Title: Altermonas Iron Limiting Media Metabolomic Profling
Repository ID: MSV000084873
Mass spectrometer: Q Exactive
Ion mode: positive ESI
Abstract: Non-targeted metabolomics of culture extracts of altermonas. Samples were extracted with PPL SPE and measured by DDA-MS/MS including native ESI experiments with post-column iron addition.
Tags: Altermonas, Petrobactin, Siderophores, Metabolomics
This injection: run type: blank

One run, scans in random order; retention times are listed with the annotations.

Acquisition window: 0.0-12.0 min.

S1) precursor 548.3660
89.060 / 100 <C4H9O2+>, 133.086 / 82 <C6H13O3+>, 503.306 / 25 <C22H47O12+ (C2H7N lost)>, 177.112 / 25 <C8H17O4+>, 548.364 / 15 <C24H54NO12+ precursor>, 87.045 / 4 <C4H7O2+>, 131.070 / 4, 221.138 / 4, 464.485 / 3, 388.841 / 3
Interpretation: C24H54NO12+; most likely C24H50O12 as [M+NH4]+. No structure assigned. Retention time: 3.4 min.
Possible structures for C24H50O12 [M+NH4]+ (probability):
  CCOCCOCCOCCOCCOCCOCCOCCOCCOCCOCCOCCO (in silico), p=0.13
  not listed, p=0.87

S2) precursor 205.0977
205.097 / 100 <C11H13N2O2+ precursor>, 188.071 / 19 <C11H10NO2+ (NH3 lost)>, 94.029 / 18 <C5H4NO+>, 146.060 / 14 <C9H8NO+ (C2H5NO lost)>, 120.081 / 13, 163.050 / 9 <C8H7N2O2+ (C3H6 lost)>, 177.103 / 5 <C10H13N2O+ (CO lost)>, 177.066 / 5 <C9H9N2O2+ (C2H4 lost)>, 190.074 / 4, 132.081 / 4 <C9H10N+ (C2H3NO2 lost)>
Interpretation: C11H13N2O2+; most likely C11H12N2O2 as [M+H]+. No structure assigned. Retention time: 6.1 min.

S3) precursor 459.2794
89.060 / 100 <C4H9O2+>, 133.086 / 57 <C6H13O3+>, 177.113 / 10 <C8H17O4+>, 87.045 / 6 <C4H7O2+>, 307.725 / 5, 307.754 / 4, 76.932 / 3, 307.695 / 3, 131.071 / 3
Interpretation: Best structure, with high confidence: decaethylene glycol, OCCOCCOCCOCCOCCOCCOCCOCCOCCOCCO (C20H42O11, [M+H]+). Retention time: 3.3 min.
Possible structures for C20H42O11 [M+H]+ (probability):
  decaethylene glycol, OCCOCCOCCOCCOCCOCCOCCOCCOCCOCCO, p=0.91
  not listed, p=0.09

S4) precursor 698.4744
164.008 / 100 <C2H8NNaO4P+>, 120.966 / 77, 557.455 / 38 <C34H62NaO4+>, 698.473 / 32 <C36H70NNaO8P+ precursor>, 535.473 / 27, 655.431 / 23 <C34H65NaO8P+ (C2H5N lost)>, 307.746 / 9, 81.070 / 8 <C6H9+>, 307.712 / 7, 95.086 / 7 <C7H11+>
Interpretation: C36H70NNaO8P+; most likely C36H70NO8P as [M+Na]+. No structure assigned. Retention time: 7.9 min.

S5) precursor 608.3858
89.060 / 100 <C4H9O2+>, 133.086 / 68 <C6H13O3+>, 177.112 / 19 <C8H17O4+>, 87.045 / 14 <C4H7O2+>, 591.360 / 8 <C26H55O14+ (NH3 lost)>, 131.071 / 4 <C6H11O3+>, 221.138 / 3, 175.097 / 3
Interpretation: Best structure, with high confidence: HO-PEG13-OH, OCCOCCOCCOCCOCCOCCOCCOCCOCCOCCOCCOCCOCCO (C26H54O14, [M+NH4]+). Retention time: 3.6 min.
Possible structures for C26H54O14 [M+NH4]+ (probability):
  HO-PEG13-OH, OCCOCCOCCOCCOCCOCCOCCOCCOCCOCCOCCOCCOCCO, p=0.97
  not listed, p=0.03

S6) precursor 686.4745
164.008 / 100 <C2H8NNaO4P+>, 120.966 / 78, 545.454 / 34 <C33H62NaO4+>, 686.479 / 28 <C35H70NNaO8P+ precursor>, 523.476 / 27 <C33H63O4+>, 643.431 / 15 <C33H65NaO8P+ (C2H5N lost)>, 307.744 / 12, 81.070 / 10 <C6H9+>, 307.773 / 9, 95.086 / 9 <C7H11+>
Interpretation: C35H70NNaO8P+; most likely C35H70NO8P as [M+Na]+. No structure assigned. Retention time: 8.0 min.

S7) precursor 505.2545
195.003 / 100 <C3H9NaO6P+>, 311.258 / 31, 505.254 / 12 <C22H43NaO9P+ precursor>, 176.993 / 6 <C3H7NaO5P+>, 81.070 / 6 <C6H9+>, 95.086 / 5 <C7H11+>, 83.086 / 5 <C6H11+>, 121.101 / 4 <C9H13+>, 135.117 / 3, 79.055 / 3
Interpretation: C22H43NaO9P+; most likely C22H43O9P as [M+Na]+. No structure assigned. Retention time: 6.2 min.

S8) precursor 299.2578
95.086 / 100 <C7H11+>, 299.259 / 96 <C18H35O3+ precursor>, 81.071 / 78 <C6H9+>, 83.086 / 57 <C6H11+>, 97.102 / 51 <C7H13+>, 109.102 / 44 <C8H13+>, 245.226 / 43 <C18H29+ (3 H2O lost)>, 263.238 / 38 <C18H31O+ (2 H2O lost)>, 123.117 / 38 <C9H15+>, 111.118 / 31 <C8H15+>
Interpretation: The ion is best explained as C18H35O3+. Retention time: 6.4 min.

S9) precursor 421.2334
421.233 / 100 <C18H39NaO7P+ precursor>, 321.144 / 32 <C12H27NaO6P+>, 146.982 / 32 <C2H5NaO4P+>, 221.056 / 7 <C6H15NaO5P+>, 203.045 / 6 <C6H13NaO4P+>, 211.144 / 4, 177.089 / 4, 262.081 / 3, 197.835 / 2, 94.999 / 2
Interpretation: C18H39NaO7P+; most likely C18H39O7P as [M+Na]+. No structure assigned. Class: Organic phosphoric acids and derivatives. Retention time: 6.6 min.
Possible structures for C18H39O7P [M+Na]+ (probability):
  Tri(butoxyethyl)phosphate, CCCCOCCOP(=O)(OCCOCCCC)OCCOCCCC, p=0.17
  not listed, p=0.83
